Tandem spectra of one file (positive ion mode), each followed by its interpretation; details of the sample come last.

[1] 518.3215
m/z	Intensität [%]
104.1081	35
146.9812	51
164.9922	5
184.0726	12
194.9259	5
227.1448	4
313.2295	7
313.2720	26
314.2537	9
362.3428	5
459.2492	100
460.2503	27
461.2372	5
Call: [M+Na]+ of LPC 16:0, C24H50NO7P. Retention time: 5.9 min.
Peak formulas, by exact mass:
104.1081 C5H14NO+
146.9812 C2H5NaO4P+
164.9922 C2H7NaO5P+
227.1448 C16H19O+
313.2720 C19H37O3+
362.3428 C22H45NNaO+
459.2492 C21H41NaO7P+ (loss of C3H9N)

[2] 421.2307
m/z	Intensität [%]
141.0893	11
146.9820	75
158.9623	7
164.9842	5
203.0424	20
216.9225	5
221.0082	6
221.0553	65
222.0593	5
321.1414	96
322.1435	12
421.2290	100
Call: Likely formula C18H39O7P ([M+Na]+, ion C18H39NaO7P+). Class: Organic phosphoric acids and derivatives. Retention time: 9.5 min.
Peak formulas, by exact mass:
146.9820 C2H5NaO4P+
203.0424 C6H13NaO4P+
321.1414 C12H27NaO6P+
421.2290 C18H39NaO7P+ (precursor)
Ranked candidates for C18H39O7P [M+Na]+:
Tri(butoxyethyl)phosphate, CCCCOCCOP(=O)(OCCOCCCC)OCCOCCCC (0.17)
none of these (0.83)

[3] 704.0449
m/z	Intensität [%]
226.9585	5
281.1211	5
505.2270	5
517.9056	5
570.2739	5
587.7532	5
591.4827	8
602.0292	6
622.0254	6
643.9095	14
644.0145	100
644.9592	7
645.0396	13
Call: Ion C18H21F3N3O23+; neutral C18H20F3N3O23, RDBE 9; structure open. Retention time: 12.6 min.

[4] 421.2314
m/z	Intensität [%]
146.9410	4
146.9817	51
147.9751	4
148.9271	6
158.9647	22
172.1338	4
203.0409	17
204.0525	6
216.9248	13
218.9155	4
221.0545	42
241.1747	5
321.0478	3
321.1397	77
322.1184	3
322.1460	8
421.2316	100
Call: Likely formula C18H39O7P ([M+Na]+, ion C18H39NaO7P+). Retention time: 10.0 min.
Peak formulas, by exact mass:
146.9817 C2H5NaO4P+
241.1747 C12H26NaO3+
321.1397 C12H27NaO6P+
421.2316 C18H39NaO7P+ (precursor)
Ranked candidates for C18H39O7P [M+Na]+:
Tri(butoxyethyl)phosphate, CCCCOCCOP(=O)(OCCOCCCC)OCCOCCCC (0.17)
none of these (0.83)

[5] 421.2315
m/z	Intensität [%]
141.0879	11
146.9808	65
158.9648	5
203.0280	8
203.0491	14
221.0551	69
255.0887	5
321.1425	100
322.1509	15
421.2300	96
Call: Likely formula C18H39O7P ([M+Na]+, ion C18H39NaO7P+). Retention time: 11.6 min.
Peak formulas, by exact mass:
141.0879 C6H14NaO2+
146.9808 C2H5NaO4P+
321.1425 C12H27NaO6P+
421.2300 C18H39NaO7P+ (precursor)
Ranked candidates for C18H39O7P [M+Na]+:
Tri(butoxyethyl)phosphate, CCCCOCCOP(=O)(OCCOCCCC)OCCOCCCC (0.17)
none of these (0.83)

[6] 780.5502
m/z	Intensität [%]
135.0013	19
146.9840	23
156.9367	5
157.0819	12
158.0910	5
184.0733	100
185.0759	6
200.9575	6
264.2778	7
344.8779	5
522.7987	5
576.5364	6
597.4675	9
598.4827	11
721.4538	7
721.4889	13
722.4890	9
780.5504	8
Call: Likely formula C44H78NO8P ([M+H]+, ion C44H79NO8P+). Retention time: 6.8 min.
Peak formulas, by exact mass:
146.9840 C4H4O4P+
184.0733 C5H15NO4P+
576.5364 C37H70NO3+
780.5504 C44H79NO8P+ (precursor)

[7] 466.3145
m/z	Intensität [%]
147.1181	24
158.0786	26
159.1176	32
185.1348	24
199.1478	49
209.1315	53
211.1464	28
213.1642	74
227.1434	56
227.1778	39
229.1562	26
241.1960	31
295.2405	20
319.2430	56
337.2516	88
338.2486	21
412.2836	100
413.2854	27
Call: [M+H]+ of glycocholic acid (C26H43NO6); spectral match. CC(CCC(=O)NCC(=O)O)C1CCC2C3C(O)CC4CC(O)CCC4(C)C3CC(O)C12C. Retention time: 4.6 min.
Peak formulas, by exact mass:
147.1181 C11H15+
159.1176 C12H15+
199.1478 C15H19+
209.1315 C16H17+
211.1464 C16H19+
213.1642 C16H21+
227.1434 C16H19O+
227.1778 C17H23+
229.1562 C16H21O+
241.1960 C18H25+
319.2430 C24H31+
337.2516 C24H33O+
338.2486 C23H32NO+
412.2836 C26H38NO3+ (loss of 3 H2O)

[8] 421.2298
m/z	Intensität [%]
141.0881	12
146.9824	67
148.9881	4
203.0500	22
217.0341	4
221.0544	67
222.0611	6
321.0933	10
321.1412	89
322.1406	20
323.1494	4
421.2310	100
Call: Likely formula C18H39O7P ([M+Na]+, ion C18H39NaO7P+). Retention time: 11.6 min.
Peak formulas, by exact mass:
141.0881 C6H14NaO2+
221.0544 C6H15NaO5P+
321.1412 C12H27NaO6P+
421.2310 C18H39NaO7P+ (precursor)
Ranked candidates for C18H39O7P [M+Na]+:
Tri(butoxyethyl)phosphate, CCCCOCCOP(=O)(OCCOCCCC)OCCOCCCC (0.16)
none of these (0.84)

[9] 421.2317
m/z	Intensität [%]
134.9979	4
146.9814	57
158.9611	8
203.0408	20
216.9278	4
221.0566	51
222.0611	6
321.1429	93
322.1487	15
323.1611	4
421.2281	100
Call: Likely formula C18H39O7P ([M+Na]+, ion C18H39NaO7P+). Retention time: 11.1 min.
Peak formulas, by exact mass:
146.9814 C2H5NaO4P+
321.1429 C12H27NaO6P+
421.2281 C18H39NaO7P+ (precursor)
Ranked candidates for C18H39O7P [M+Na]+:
Tri(butoxyethyl)phosphate, CCCCOCCOP(=O)(OCCOCCCC)OCCOCCCC (0.17)
none of these (0.83)

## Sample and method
MS platform: maXis
This injection: run type: blank; method: positive mode LC-MS/MS, maXis
Study: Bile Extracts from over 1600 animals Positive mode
Tags: Bile Acids, Animals, Bile Salts
